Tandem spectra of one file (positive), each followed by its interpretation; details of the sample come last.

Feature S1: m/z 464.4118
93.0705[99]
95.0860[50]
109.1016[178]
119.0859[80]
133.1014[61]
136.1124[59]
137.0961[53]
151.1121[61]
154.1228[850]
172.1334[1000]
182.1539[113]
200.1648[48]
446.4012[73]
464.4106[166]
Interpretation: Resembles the [M+H]+ spectrum of FA 20:1 amide of gamma-aminobutyric acid (m/z 396.3472); the precursor differs by +C5H8. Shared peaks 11, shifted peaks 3. So [M+H]+ of C29H53NO3. The formula is firmer than the structure. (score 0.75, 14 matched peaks). It comes off at 610 s.
Assigned peaks: 93.0705 = C7H9+ | 95.0860 = C7H11+ | 109.1016 = C8H13+ | 154.1228 = C9H16NO+ | 172.1334 = C9H18NO2+ | 464.4106 = C29H54NO3+ precursor

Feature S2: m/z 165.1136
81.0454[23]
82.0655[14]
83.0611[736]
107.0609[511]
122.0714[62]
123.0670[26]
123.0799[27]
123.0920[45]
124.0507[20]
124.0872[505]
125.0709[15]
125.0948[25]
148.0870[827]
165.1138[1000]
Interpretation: Ion formula C8H13N4+; adduct and structure open. It comes off at 611 s.
Assigned peaks: 83.0611 = C4H7N2+ (loss of C4H6N2) | 107.0609 = C6H7N2+ (loss of C2H6N2) | 122.0714 = C6H8N3+ (loss of C2H5N) | 123.0920 = C7H11N2+ (loss of CH2N2) | 124.0872 = C6H10N3+ (loss of C2H3N) | 148.0870 = C8H10N3+ (loss of NH3) | 165.1138 = C8H13N4+ precursor

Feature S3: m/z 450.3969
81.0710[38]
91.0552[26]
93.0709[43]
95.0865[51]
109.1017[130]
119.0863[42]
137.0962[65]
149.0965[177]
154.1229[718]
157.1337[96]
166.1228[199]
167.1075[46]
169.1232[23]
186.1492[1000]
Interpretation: Ion formula C28H52NO3+; adduct and structure open. It comes off at 612 s.
Assigned peaks: 93.0709 = C7H9+ | 95.0865 = C7H11+ | 109.1017 = C8H13+ | 119.0863 = C9H11+ | 137.0962 = C9H13O+ | 149.0965 = C10H13O+ | 154.1229 = C9H16NO+ | 166.1228 = C10H16NO+ | 167.1075 = C10H15O2+ | 186.1492 = C10H20NO2+

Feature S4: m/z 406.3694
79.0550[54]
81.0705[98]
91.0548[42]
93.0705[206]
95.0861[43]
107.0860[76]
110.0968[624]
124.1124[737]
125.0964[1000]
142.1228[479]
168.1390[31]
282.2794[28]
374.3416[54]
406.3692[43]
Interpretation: Ion C26H48NO2+, likely [M+H]+ of C26H47NO2; structure open. It comes off at 612 s.
Assigned peaks: 79.0550 = C6H7+ | 81.0705 = C6H9+ | 91.0548 = C7H7+ | 93.0705 = C7H9+ | 95.0861 = C7H11+ | 107.0860 = C8H11+ | 110.0968 = C7H12N+ | 124.1124 = C8H14N+ | 125.0964 = C8H13O+ | 142.1228 = C8H16NO+ | 406.3692 = C26H48NO2+ precursor

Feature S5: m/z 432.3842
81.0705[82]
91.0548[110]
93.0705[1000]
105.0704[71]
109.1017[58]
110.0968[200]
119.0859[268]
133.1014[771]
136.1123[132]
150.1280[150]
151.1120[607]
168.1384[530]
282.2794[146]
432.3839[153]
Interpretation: Ion formula C28H50NO2+; adduct and structure open. It comes off at 610 s.
Assigned peaks: 81.0705 = C6H9+ | 91.0548 = C7H7+ | 93.0705 = C7H9+ | 105.0704 = C8H9+ | 109.1017 = C8H13+ | 110.0968 = C7H12N+ | 119.0859 = C9H11+ | 133.1014 = C10H13+ | 136.1123 = C9H14N+ | 150.1280 = C10H16N+ | 151.1120 = C10H15O+ | 168.1384 = C10H18NO+ | 282.2794 = C18H36NO+ | 432.3839 = C28H50NO2+ precursor

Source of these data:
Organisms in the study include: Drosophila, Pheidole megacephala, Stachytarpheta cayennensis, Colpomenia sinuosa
Instrument: Q Exactive
Extract: methanol (100%)
Material: seawater dissolved organic matter
Method: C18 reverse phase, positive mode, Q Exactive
Latitude and longitude as deposited: 21.64 N, 158.07 W
Title: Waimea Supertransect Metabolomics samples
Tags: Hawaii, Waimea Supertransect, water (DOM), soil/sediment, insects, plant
